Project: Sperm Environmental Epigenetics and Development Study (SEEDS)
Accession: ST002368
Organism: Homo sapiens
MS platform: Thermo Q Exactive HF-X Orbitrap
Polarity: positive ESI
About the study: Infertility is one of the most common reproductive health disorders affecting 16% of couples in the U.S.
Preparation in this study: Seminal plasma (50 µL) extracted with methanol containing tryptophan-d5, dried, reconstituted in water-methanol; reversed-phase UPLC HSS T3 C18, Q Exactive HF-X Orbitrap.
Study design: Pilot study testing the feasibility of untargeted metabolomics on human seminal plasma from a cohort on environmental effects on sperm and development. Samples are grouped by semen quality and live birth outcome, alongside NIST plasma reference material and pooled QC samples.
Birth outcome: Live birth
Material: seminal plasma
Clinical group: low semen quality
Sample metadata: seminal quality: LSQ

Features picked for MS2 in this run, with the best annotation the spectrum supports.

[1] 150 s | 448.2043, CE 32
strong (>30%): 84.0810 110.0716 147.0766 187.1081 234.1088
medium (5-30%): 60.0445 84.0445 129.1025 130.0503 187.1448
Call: Likely formula C17H29N5O9 ([M+H]+, ion C17H30N5O9+). (p = 0.96).
Fragment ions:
60.0445: C2H6NO+
84.0445: C4H6NO+
84.0810: C5H10N+
110.0716: C5H8N3+
129.1025: C6H13N2O+
130.0503: C5H8NO3+
147.0766: C5H11N2O3+
187.1081: C8H15N2O3+
187.1448: C9H19N2O2+
234.1088: C8H16N3O5+
Structure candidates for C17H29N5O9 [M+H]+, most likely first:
CC(C)C(NC(=O)C(N)CC(=O)O)C(=O)NC(CO)C(=O)NC(CCC(N)=O)C(=O)O (in silico) (0.15)
other (0.85)

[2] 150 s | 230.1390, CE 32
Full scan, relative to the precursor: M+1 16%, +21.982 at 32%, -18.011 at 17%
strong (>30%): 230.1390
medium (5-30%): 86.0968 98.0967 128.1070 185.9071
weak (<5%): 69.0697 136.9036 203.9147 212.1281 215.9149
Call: The ion is C11H20NO4+. (p = 0.99).
Fragment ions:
69.0697: C5H9+
86.0968: C5H12N+
98.0967: C6H12N+
128.1070: C7H14NO+
212.1281: C11H18NO3+ (H2O lost)
230.1390: C11H20NO4+ (precursor)

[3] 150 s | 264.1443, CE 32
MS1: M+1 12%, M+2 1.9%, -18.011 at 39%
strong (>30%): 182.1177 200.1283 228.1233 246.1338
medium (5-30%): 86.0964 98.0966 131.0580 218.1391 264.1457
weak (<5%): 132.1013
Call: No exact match. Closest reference: a known compound, CC(C)CC(NC(C=O)C(O)C(O)C(O)CO)C(=O)O ([M+H]+ 294.1547), shifted by -30.0106 (-CH2O). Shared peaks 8, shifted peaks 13. Formula C11H21NO6, [M+H]+. The link is tentative.
Fragment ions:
86.0964: C5H12N+
98.0966: C6H12N+
132.1013: C6H14NO2+
182.1177: C10H16NO2+ (CH6O4 lost)
200.1283: C10H18NO3+ (CH2O2 + H2O lost)
218.1391: C10H20NO4+ (CH2O2 lost)
228.1233: C11H18NO4+ (2 H2O lost)
246.1338: C11H20NO5+ (H2O lost)
264.1457: C11H22NO6+ (precursor)
